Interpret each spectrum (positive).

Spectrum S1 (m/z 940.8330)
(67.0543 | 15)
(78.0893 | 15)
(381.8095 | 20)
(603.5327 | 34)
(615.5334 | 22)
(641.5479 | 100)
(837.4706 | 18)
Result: [M+NH4]+ of TG 57:5, C60H106O6 (rule-based lipid annotation).
Assigned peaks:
- m/z 67.0543 C5H7+
- m/z 603.5327 C39H71O4+
- m/z 615.5334 C40H71O4+
- m/z 641.5479 C42H73O4+

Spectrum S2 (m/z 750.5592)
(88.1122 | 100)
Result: No confident match or formula.

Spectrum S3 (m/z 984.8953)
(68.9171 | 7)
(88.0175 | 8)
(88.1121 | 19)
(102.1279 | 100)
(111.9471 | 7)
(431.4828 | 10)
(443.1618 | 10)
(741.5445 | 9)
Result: Ion formula C63H118NO6+; adduct and structure open. Confidence 0.94.

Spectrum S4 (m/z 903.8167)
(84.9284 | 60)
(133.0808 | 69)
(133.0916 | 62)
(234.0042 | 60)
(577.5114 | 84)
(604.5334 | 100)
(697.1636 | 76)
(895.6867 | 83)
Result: Not annotated.

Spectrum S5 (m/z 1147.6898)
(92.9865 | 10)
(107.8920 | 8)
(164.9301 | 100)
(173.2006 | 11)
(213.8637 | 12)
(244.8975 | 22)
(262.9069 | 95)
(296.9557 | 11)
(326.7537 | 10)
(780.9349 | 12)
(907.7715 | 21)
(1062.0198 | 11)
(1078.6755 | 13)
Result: Unassigned.

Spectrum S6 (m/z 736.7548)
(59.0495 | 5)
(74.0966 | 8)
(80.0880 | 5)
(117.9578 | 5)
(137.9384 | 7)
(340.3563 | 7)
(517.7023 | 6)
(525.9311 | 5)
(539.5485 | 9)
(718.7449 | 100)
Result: Likely formula C48H97NO3 ([M+H]+, ion C48H98NO3+). Likely class: Sphingolipids. Confidence 0.97.
Assigned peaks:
- m/z 59.0495 C3H7O+
- m/z 74.0966 C4H12N+
- m/z 340.3563 C22H46NO+
- m/z 718.7449 C48H96NO2+

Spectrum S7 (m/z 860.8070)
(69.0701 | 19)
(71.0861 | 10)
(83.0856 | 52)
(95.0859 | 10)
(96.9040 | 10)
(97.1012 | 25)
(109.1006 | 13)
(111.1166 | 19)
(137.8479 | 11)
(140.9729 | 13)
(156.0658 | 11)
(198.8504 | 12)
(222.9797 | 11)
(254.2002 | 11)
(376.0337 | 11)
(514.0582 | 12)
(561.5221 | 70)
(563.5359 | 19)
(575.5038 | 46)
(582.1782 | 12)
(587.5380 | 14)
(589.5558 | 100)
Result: Likely formula C55H102O5 ([M+NH4]+, ion C55H106NO5+). Likely class: Glycerolipids. Confidence 0.95.
Assigned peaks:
- m/z 69.0701 C5H9+
- m/z 71.0861 C5H11+
- m/z 83.0856 C6H11+
- m/z 95.0859 C7H11+
- m/z 97.1012 C7H13+
- m/z 109.1006 C8H13+
- m/z 111.1166 C8H15+
- m/z 156.0658 C7H10NO3+
- m/z 561.5221 C37H69O3+
- m/z 575.5038 C37H67O4+
- m/z 587.5380 C39H71O3+
- m/z 589.5558 C39H73O3+

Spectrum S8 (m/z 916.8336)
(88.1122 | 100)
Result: Ion formula C58H110NO6+; adduct and structure open. Likely class: Glycerolipids. Confidence 0.91.

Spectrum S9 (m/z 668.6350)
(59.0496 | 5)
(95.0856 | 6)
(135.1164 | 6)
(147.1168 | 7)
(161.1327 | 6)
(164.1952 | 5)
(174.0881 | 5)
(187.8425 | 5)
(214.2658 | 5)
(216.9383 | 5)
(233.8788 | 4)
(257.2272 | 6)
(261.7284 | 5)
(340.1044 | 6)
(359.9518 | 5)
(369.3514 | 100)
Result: Fragments are those of a cholesteryl ester. Mass fits CE 18:1, C45H78O2, as [M+NH4]+.
Assigned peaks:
- m/z 59.0496 C3H7O+
- m/z 95.0856 C7H11+
- m/z 135.1164 C10H15+
- m/z 147.1168 C11H15+
- m/z 161.1327 C12H17+
- m/z 257.2272 C19H29+
- m/z 369.3514 C27H45+

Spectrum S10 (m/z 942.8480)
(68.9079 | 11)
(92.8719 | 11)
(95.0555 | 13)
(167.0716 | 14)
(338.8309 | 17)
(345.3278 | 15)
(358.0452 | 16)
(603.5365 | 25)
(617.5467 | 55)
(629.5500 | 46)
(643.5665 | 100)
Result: [M+NH4]+ of TG 57:4, C60H108O6 (rule-based lipid annotation).
Assigned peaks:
- m/z 603.5365 C39H71O4+
- m/z 629.5500 C41H73O4+
- m/z 643.5665 C42H75O4+

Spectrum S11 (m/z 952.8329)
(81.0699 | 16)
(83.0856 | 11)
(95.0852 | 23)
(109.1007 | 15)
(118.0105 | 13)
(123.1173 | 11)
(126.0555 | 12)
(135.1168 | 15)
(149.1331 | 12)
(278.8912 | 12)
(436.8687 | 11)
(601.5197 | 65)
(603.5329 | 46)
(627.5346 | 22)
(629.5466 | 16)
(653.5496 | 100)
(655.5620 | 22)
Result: Lipid: TG 58:6 (C61H106O6, [M+NH4]+).
Assigned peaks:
- m/z 81.0699 C6H9+
- m/z 83.0856 C6H11+
- m/z 95.0852 C7H11+
- m/z 109.1007 C8H13+
- m/z 123.1173 C9H15+
- m/z 126.0555 C6H8NO2+
- m/z 135.1168 C10H15+
- m/z 149.1331 C11H17+
- m/z 601.5197 C39H69O4+
- m/z 603.5329 C39H71O4+
- m/z 627.5346 C41H71O4+
- m/z 653.5496 C43H73O4+

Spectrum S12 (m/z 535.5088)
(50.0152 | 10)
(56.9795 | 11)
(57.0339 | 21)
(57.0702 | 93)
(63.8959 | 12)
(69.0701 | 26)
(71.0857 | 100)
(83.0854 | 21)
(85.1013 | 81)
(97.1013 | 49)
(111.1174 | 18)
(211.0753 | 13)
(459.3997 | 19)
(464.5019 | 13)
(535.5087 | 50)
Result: Level 4: C35H67O3+.
Assigned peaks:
- m/z 50.0152 C4H2+•
- m/z 57.0339 C3H5O+
- m/z 57.0702 C4H9+
- m/z 69.0701 C5H9+
- m/z 71.0857 C5H11+
- m/z 83.0854 C6H11+
- m/z 85.1013 C6H13+
- m/z 97.1013 C7H13+
- m/z 111.1174 C8H15+
- m/z 535.5087 C35H67O3+ (precursor)

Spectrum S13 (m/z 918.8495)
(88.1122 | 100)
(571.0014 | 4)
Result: Ion formula C58H112NO6+; adduct and structure open. Likely class: Glycerolipids. Confidence 0.92.

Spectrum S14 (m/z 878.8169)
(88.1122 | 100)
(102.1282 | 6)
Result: Ion formula C55H108NO6+; adduct and structure open. Confidence 0.93.

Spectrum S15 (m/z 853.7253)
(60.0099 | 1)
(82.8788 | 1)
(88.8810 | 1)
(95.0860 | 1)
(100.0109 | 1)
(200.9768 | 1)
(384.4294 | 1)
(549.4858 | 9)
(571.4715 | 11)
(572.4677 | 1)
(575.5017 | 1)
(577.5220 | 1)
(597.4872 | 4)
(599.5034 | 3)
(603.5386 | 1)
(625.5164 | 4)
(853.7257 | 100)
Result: Likely formula C53H98O6 ([M+Na]+, ion C53H98NaO6+). Likely class: Glycerolipids. Confidence 0.96.
Assigned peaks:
- m/z 95.0860 C7H11+
- m/z 577.5220 C37H69O4+
- m/z 597.4872 C37H66NaO4+
- m/z 625.5164 C39H70NaO4+
- m/z 853.7257 C53H98NaO6+ (precursor)

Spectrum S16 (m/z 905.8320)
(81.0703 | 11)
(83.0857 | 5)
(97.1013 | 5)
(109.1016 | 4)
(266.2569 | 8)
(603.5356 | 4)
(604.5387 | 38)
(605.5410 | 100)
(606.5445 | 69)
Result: Ion C56H109N2O6+; neutral C56H105NO6, RDBE 5; structure open.
Assigned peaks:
- m/z 81.0703 C6H9+
- m/z 83.0857 C6H11+
- m/z 97.1013 C7H13+
- m/z 109.1016 C8H13+
- m/z 603.5356 C39H71O4+
- m/z 606.5445 C38H72NO4+

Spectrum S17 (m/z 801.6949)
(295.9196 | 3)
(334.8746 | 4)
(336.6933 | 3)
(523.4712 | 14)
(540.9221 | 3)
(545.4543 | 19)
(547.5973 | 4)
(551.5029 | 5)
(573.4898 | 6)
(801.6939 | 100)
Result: Ion formula probably C49H94NaO6+.
Assigned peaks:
- m/z 545.4543 C33H62NaO4+
- m/z 801.6939 C49H94NaO6+ (precursor)

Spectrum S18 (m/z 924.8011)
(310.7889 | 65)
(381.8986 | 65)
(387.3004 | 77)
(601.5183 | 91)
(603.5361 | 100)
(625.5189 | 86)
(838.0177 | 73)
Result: Level 3: TG 56:6 | C59H102O6 | [M+NH4]+.
Assigned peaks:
- m/z 601.5183 C39H69O4+
- m/z 603.5361 C39H71O4+
- m/z 625.5189 C41H69O4+

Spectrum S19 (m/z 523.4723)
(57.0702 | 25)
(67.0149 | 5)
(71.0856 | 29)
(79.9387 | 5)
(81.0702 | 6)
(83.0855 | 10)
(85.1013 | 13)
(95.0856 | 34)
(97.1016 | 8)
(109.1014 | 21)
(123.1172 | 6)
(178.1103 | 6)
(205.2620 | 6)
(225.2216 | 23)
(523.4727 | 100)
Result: Ion formula C33H63O4+; adduct and structure open. Likely class: Glycerolipids. Confidence 1.00.
Assigned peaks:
- m/z 57.0702 C4H9+
- m/z 71.0856 C5H11+
- m/z 81.0702 C6H9+
- m/z 83.0855 C6H11+
- m/z 85.1013 C6H13+
- m/z 95.0856 C7H11+
- m/z 97.1016 C7H13+
- m/z 109.1014 C8H13+
- m/z 123.1172 C9H15+
- m/z 225.2216 C15H29O+
- m/z 523.4727 C33H63O4+ (precursor)

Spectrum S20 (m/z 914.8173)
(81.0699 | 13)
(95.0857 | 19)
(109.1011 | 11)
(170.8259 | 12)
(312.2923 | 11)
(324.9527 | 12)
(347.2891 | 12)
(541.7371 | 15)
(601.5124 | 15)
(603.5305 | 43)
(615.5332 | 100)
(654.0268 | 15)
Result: triacylglycerol; TG 55:4; C58H104O6; [M+NH4]+.
Assigned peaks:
- m/z 81.0699 C6H9+
- m/z 95.0857 C7H11+
- m/z 109.1011 C8H13+
- m/z 615.5332 C40H71O4+

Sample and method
Organism or sample type: Homo sapiens
Instrument: Thermo Q Exactive Orbitrap
Strain: LNCaP AI
Method: positive polarity, reversed-phase C18
Extract: butanol-methanol (1:1)
Material: LNCaP AI cells
Run details: chromatography: Reversed phase; Acquity CSH C18 (100 x 2.1mm, 1.7um)
Data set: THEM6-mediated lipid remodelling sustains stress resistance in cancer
